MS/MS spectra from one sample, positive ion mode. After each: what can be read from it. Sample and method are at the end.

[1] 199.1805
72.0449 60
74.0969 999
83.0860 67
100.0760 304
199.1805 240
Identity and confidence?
Ion formula C11H23N2O+; adduct and structure open. Class: Organic carbonic acids and derivatives. Possibly formed in the source. Eluted at 2.5 min.
Peak formulas, by exact mass: 199.1805 precursor; 100.0760 C5H10NO+ (C6H13N lost); 83.0860 C6H11+ (C5H12N2O lost); 74.0969 C4H12N+ (C7H11NO lost); 72.0449 C3H6NO+ (C8H17N lost)

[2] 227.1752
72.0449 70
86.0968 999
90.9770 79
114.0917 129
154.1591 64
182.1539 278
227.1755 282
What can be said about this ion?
Ion formula C12H23N2O2+; adduct and structure open. Eluted at 2.5 min.
Peak formulas, by exact mass: 227.1755 precursor; 182.1539 C11H20NO+ (CH3NO lost); 154.1591 C10H20N+ (C2H3NO2 lost); 114.0917 C6H12NO+ (C6H11NO lost); 86.0968 C5H12N+ (C7H11NO2 lost); 72.0449 C3H6NO+ (C9H17NO lost)

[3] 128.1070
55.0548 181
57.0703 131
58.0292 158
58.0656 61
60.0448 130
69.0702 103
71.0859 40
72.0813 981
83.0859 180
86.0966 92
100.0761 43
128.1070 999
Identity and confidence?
Ion formula C7H14NO+; adduct and structure open. Eluted at 2.5 min.
Peak formulas, by exact mass: 128.1070 precursor; 100.0761 C5H10NO+ (C2H4 lost); 86.0966 C5H12N+ (C2H2O lost); 83.0859 C6H11+ (CH3NO lost); 72.0813 C4H10N+ (C3H4O lost); 71.0859 C5H11+ (C2H3NO lost); 69.0702 C5H9+ (C2H5NO lost); 60.0448 C2H6NO+ (C5H8 lost); 58.0656 C3H8N+ (C4H6O lost); 58.0292 C2H4NO+ (C5H10 lost); 57.0703 C4H9+ (C3H5NO lost); 55.0548 C4H7+ (C3H7NO lost)

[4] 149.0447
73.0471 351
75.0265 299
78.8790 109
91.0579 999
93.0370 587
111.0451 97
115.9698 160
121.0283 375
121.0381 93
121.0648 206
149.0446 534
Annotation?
Unknown. Eluted at 2.5 min.

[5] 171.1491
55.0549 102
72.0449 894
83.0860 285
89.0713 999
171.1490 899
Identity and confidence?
Ion C9H19N2O+, likely [M+H]+ of C9H18N2O; structure open. Eluted at 2.6 min.
Peak formulas, by exact mass: 171.1490 precursor; 89.0713 C3H9N2O+ (C6H10 lost); 83.0860 C6H11+ (C3H8N2O lost); 72.0449 C3H6NO+ (C6H13N lost); 55.0549 C4H7+ (C5H12N2O lost)
Candidates for C9H18N2O [M+H]+, with the chance of each: 3-Cyclohexyl-1,1-dimethylurea, CN(C)C(=O)NC1CCCCC1 0.28; not listed 0.72

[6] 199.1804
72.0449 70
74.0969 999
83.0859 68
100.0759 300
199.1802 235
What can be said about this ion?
Ion formula C11H23N2O+; adduct and structure open. Possibly formed in the source. Eluted at 2.6 min.
Peak formulas, by exact mass: 199.1802 precursor; 100.0759 C5H10NO+ (C6H13N lost); 83.0859 C6H11+ (C5H12N2O lost); 74.0969 C4H12N+ (C7H11NO lost); 72.0449 C3H6NO+ (C8H17N lost)

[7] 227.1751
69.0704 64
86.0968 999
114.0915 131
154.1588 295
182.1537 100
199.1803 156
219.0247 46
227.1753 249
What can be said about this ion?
Ion formula C12H23N2O2+; adduct and structure open. Eluted at 2.6 min.
Peak formulas, by exact mass: 227.1753 precursor; 199.1803 C11H23N2O+ (CO lost); 182.1537 C11H20NO+ (CH3NO lost); 154.1588 C10H20N+ (C2H3NO2 lost); 114.0915 C6H12NO+ (C6H11NO lost); 86.0968 C5H12N+ (C7H11NO2 lost); 69.0704 C5H9+ (C7H14N2O2 lost)

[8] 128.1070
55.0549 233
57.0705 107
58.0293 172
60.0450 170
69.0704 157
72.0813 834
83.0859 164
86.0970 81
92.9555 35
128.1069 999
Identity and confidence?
Ion formula C7H14NO+; adduct and structure open. Eluted at 2.6 min.
Peak formulas, by exact mass: 128.1069 precursor; 86.0970 C5H12N+ (C2H2O lost); 83.0859 C6H11+ (CH3NO lost); 72.0813 C4H10N+ (C3H4O lost); 69.0704 C5H9+ (C2H5NO lost); 60.0450 C2H6NO+ (C5H8 lost); 58.0293 C2H4NO+ (C5H10 lost); 57.0705 C4H9+ (C3H5NO lost); 55.0549 C4H7+ (C3H7NO lost)

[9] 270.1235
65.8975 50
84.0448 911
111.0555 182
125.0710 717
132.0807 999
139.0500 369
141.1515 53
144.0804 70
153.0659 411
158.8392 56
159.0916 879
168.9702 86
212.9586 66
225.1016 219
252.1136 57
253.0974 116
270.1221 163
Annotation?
Ion formula C15H16N3O2+; adduct and structure open. Eluted at 2.6 min.
Peak formulas, by exact mass: 270.1221 precursor; 253.0974 C15H13N2O2+ (NH3 lost); 252.1136 C15H14N3O+ (H2O lost); 225.1016 C14H13N2O+ (CH3NO lost); 159.0916 C10H11N2+ (C5H5NO2 lost); 153.0659 C7H9N2O2+ (C8H7N lost); 144.0804 C10H10N+ (C5H6N2O2 lost); 139.0500 C6H7N2O2+ (C9H9N lost); 132.0807 C9H10N+ (C6H6N2O2 lost); 125.0710 C6H9N2O+ (C9H7NO lost); 111.0555 C5H7N2O+ (C10H9NO lost); 84.0448 C4H6NO+ (C11H10N2O lost)

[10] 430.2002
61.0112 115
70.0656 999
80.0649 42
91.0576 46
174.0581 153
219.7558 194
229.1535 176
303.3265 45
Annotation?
Ion C19H32N3O6S+, likely [M+H]+ of C19H31N3O6S; structure open. Eluted at 2.7 min.
Peak formulas, by exact mass: 174.0581 C7H12NO2S+; 91.0576 C4H11S+; 70.0656 C4H8N+; 61.0112 C2H5S+

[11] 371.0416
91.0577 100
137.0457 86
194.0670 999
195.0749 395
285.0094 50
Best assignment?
Unknown. Eluted at 2.7 min.

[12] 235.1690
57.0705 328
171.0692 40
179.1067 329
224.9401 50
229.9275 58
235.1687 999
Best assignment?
Ion C15H23O2+, likely [M+H]+ of C15H22O2; structure open. Eluted at 2.7 min.
Peak formulas, by exact mass: 235.1687 precursor; 179.1067 C11H15O2+ (C4H8 lost); 57.0705 C4H9+ (C11H14O2 lost)
Candidates for C15H22O2 [M+H]+, with the chance of each: 3,5-Ditert-butyl-4-hydroxybenzaldehyde, CC(C)(C)c1cc(C=O)cc(C(C)(C)C)c1O 0.41; 3,5-Di-tert-butylsalicylaldehyde, CC(C)(C)c1cc(C=O)c(O)c(C(C)(C)C)c1 0.10; not listed 0.49

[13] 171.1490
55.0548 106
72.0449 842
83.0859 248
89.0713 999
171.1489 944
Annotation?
Ion C9H19N2O+, likely [M+H]+ of C9H18N2O; structure open. Eluted at 2.7 min.
Peak formulas, by exact mass: 171.1489 precursor; 89.0713 C3H9N2O+ (C6H10 lost); 83.0859 C6H11+ (C3H8N2O lost); 72.0449 C3H6NO+ (C6H13N lost); 55.0548 C4H7+ (C5H12N2O lost)
Candidates for C9H18N2O [M+H]+, with the chance of each: 3-Cyclohexyl-1,1-dimethylurea, CN(C)C(=O)NC1CCCCC1 0.28; not listed 0.72

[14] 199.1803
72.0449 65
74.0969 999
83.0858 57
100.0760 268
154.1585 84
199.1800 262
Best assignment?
Ion formula C11H23N2O+; adduct and structure open. Possibly formed in the source. Eluted at 2.7 min.
Peak formulas, by exact mass: 199.1800 precursor; 154.1585 C10H20N+ (CH3NO lost); 100.0760 C5H10NO+ (C6H13N lost); 83.0858 C6H11+ (C5H12N2O lost); 74.0969 C4H12N+ (C7H11NO lost); 72.0449 C3H6NO+ (C8H17N lost)

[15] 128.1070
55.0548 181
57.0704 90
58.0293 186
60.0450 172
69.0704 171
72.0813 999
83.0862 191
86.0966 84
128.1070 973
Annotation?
Ion formula C7H14NO+; adduct and structure open. Eluted at 2.8 min.
Peak formulas, by exact mass: 128.1070 precursor; 86.0966 C5H12N+ (C2H2O lost); 83.0862 C6H11+ (CH3NO lost); 72.0813 C4H10N+ (C3H4O lost); 69.0704 C5H9+ (C2H5NO lost); 60.0450 C2H6NO+ (C5H8 lost); 58.0293 C2H4NO+ (C5H10 lost); 57.0704 C4H9+ (C3H5NO lost); 55.0548 C4H7+ (C3H7NO lost)

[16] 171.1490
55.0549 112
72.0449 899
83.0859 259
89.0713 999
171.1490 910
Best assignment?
Ion C9H19N2O+, likely [M+H]+ of C9H18N2O; structure open. Eluted at 2.8 min.
Peak formulas, by exact mass: 171.1490 precursor; 89.0713 C3H9N2O+ (C6H10 lost); 83.0859 C6H11+ (C3H8N2O lost); 72.0449 C3H6NO+ (C6H13N lost); 55.0549 C4H7+ (C5H12N2O lost)
Candidates for C9H18N2O [M+H]+, with the chance of each: 3-Cyclohexyl-1,1-dimethylurea, CN(C)C(=O)NC1CCCCC1 0.28; not listed 0.72

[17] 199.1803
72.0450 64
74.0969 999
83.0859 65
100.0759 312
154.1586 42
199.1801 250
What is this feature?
Ion formula C11H23N2O+; adduct and structure open. Class: Organic carbonic acids and derivatives. Possibly formed in the source. Eluted at 2.8 min.
Peak formulas, by exact mass: 199.1801 precursor; 154.1586 C10H20N+ (CH3NO lost); 100.0759 C5H10NO+ (C6H13N lost); 83.0859 C6H11+ (C5H12N2O lost); 74.0969 C4H12N+ (C7H11NO lost); 72.0450 C3H6NO+ (C8H17N lost)

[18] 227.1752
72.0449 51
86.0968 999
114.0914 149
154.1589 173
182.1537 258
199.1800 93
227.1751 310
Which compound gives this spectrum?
Ion formula C12H23N2O2+; adduct and structure open. Eluted at 2.8 min.
Peak formulas, by exact mass: 227.1751 precursor; 199.1800 C11H23N2O+ (CO lost); 182.1537 C11H20NO+ (CH3NO lost); 154.1589 C10H20N+ (C2H3NO2 lost); 114.0914 C6H12NO+ (C6H11NO lost); 86.0968 C5H12N+ (C7H11NO2 lost); 72.0449 C3H6NO+ (C9H17NO lost)

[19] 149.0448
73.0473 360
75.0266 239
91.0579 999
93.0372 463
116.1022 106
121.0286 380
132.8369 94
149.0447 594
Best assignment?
Unassigned. Eluted at 2.8 min.

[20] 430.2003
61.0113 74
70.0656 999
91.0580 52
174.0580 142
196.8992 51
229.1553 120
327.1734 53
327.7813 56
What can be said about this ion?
Ion C19H32N3O6S+, likely [M+H]+ of C19H31N3O6S; structure open. Eluted at 2.8 min.
Peak formulas, by exact mass: 327.1734 C16H27N2O3S+ (C3H5NO3 lost); 229.1553 C11H21N2O3+; 174.0580 C7H12NO2S+; 91.0580 C4H11S+; 70.0656 C4H8N+; 61.0113 C2H5S+

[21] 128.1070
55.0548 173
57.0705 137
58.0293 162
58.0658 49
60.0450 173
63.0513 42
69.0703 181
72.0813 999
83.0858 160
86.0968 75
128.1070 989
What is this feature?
Ion formula C7H14NO+; adduct and structure open. Eluted at 2.8 min.
Peak formulas, by exact mass: 128.1070 precursor; 86.0968 C5H12N+ (C2H2O lost); 83.0858 C6H11+ (CH3NO lost); 72.0813 C4H10N+ (C3H4O lost); 69.0703 C5H9+ (C2H5NO lost); 60.0450 C2H6NO+ (C5H8 lost); 58.0658 C3H8N+ (C4H6O lost); 58.0293 C2H4NO+ (C5H10 lost); 57.0705 C4H9+ (C3H5NO lost); 55.0548 C4H7+ (C3H7NO lost)

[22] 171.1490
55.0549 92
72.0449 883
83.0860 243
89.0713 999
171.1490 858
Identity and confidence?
Ion C9H19N2O+, likely [M+H]+ of C9H18N2O; structure open. Eluted at 2.9 min.
Peak formulas, by exact mass: 171.1490 precursor; 89.0713 C3H9N2O+ (C6H10 lost); 83.0860 C6H11+ (C3H8N2O lost); 72.0449 C3H6NO+ (C6H13N lost); 55.0549 C4H7+ (C5H12N2O lost)
Candidates for C9H18N2O [M+H]+, with the chance of each: 3-Cyclohexyl-1,1-dimethylurea, CN(C)C(=O)NC1CCCCC1 0.28; not listed 0.72

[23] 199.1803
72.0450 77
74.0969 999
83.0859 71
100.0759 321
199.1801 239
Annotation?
Ion formula C11H23N2O+; adduct and structure open. Class: Organic carbonic acids and derivatives. Possibly formed in the source. Eluted at 2.9 min.
Peak formulas, by exact mass: 199.1801 precursor; 100.0759 C5H10NO+ (C6H13N lost); 83.0859 C6H11+ (C5H12N2O lost); 74.0969 C4H12N+ (C7H11NO lost); 72.0450 C3H6NO+ (C8H17N lost)

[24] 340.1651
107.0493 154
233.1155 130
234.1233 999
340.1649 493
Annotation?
Ion C19H22N3O3+, likely [M+H]+ of C19H21N3O3; structure open. Eluted at 2.9 min.
Peak formulas, by exact mass: 340.1649 precursor; 234.1233 C12H16N3O2+ (C7H6O lost); 233.1155 C12H15N3O2+•; 107.0493 C7H7O+

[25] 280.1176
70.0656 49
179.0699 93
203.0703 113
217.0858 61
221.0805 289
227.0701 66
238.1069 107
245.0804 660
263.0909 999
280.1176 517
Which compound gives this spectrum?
Ion formula C14H18NO5+; adduct and structure open. Eluted at 2.9 min.
Peak formulas, by exact mass: 280.1176 precursor; 263.0909 C14H15O5+ (NH3 lost); 245.0804 C14H13O4+ (H2O + NH3 lost); 238.1069 C12H16NO4+ (C2H2O lost); 227.0701 C14H11O3+ (2 H2O + NH3 lost); 221.0805 C12H13O4+ (C2H5NO lost); 217.0858 C13H13O3+ (CH5NO2 lost); 203.0703 C12H11O3+ (C2H7NO2 lost); 179.0699 C10H11O3+ (C4H7NO2 lost); 70.0656 C4H8N+

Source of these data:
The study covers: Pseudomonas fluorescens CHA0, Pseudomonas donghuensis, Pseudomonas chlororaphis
Instrument: Q Exactive HF
Preparation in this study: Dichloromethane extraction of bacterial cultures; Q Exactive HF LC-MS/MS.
Sample: extract: dichloromethane
Project: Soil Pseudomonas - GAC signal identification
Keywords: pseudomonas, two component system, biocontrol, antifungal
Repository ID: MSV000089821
